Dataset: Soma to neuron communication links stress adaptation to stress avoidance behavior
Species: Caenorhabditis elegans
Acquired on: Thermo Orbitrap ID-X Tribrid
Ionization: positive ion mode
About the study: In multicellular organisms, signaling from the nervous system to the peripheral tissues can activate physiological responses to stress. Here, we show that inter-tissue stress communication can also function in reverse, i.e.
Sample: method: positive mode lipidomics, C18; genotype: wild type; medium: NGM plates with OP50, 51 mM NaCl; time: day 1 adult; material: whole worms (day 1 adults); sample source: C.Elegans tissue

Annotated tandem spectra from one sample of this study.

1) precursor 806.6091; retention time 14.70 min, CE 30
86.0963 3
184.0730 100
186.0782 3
Ion C47H85NO7P+, likely [M+H]+ of C47H84NO7P; structure open.
Peak assignments: 184.0730 = C5H15NO4P+

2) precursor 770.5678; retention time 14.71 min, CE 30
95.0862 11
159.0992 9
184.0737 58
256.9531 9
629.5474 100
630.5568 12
Ion formula C43H81NO8P+; adduct and structure open. Class: Glycerophospholipids.
Peak assignments: 95.0862 = C7H11+; 184.0737 = C5H15NO4P+; 629.5474 = C41H73O4+ loss of C2H8NO4P; 630.5568 = C37H77NO4P+ loss of C6H4O4

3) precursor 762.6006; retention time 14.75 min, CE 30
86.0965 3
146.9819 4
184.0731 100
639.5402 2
Ion C42H85NO8P+, likely [M+H]+ of C42H84NO8P; structure open. Class: Glycerophospholipids.
Peak assignments: 184.0731 = C5H15NO4P+

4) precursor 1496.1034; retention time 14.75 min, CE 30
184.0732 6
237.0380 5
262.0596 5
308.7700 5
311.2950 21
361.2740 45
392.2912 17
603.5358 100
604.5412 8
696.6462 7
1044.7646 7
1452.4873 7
No annotation.

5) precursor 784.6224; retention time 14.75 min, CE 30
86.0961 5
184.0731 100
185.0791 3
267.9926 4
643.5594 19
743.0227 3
Ion formula C45H87NO7P+; adduct and structure open.
Peak assignments: 86.0961 = C5H12N+; 184.0731 = C5H15NO4P+

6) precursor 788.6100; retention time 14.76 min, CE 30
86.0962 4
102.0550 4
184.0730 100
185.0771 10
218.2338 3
Unassigned.

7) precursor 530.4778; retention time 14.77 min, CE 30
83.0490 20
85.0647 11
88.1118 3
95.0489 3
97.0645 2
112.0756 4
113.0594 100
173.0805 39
Ion C31H64NO5+, likely [M+NH4]+ of C31H60O5; structure open.
Peak assignments: 83.0490 = C5H7O+; 85.0647 = C5H9O+; 113.0594 = C6H9O2+; 173.0805 = C8H13O4+

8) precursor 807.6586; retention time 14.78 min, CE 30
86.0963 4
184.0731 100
Ion formula C44H92N2O8P+; adduct and structure open.
Peak assignments: 86.0963 = C5H12N+; 184.0731 = C5H15NO4P+

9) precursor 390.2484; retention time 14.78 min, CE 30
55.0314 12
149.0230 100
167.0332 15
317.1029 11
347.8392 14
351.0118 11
No confident match or formula.

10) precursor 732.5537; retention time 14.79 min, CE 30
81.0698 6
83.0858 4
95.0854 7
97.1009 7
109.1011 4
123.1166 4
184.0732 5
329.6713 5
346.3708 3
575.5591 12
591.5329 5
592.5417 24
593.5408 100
Ion C40H79NO8P+, likely [M+H]+ of C40H78NO8P; structure open. Class: Glycerophospholipids.
Peak assignments: 81.0698 = C6H9+; 95.0854 = C7H11+; 97.1009 = C7H13+; 109.1011 = C8H13+; 123.1166 = C9H15+; 184.0732 = C5H15NO4P+; 591.5329 = C38H71O4+ loss of C2H8NO4P; 592.5417 = C34H75NO4P+ loss of C6H4O4

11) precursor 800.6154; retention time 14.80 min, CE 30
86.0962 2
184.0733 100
Ion C45H87NO8P+, likely [M+H]+ of C45H86NO8P; structure open.
Peak assignments: 184.0733 = C5H15NO4P+

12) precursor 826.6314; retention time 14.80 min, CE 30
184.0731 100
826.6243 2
Ion C47H89NO8P+, likely [M+H]+ of C47H88NO8P; structure open. Class: Glycerophospholipids.
Peak assignments: 184.0731 = C5H15NO4P+; 826.6243 = precursor
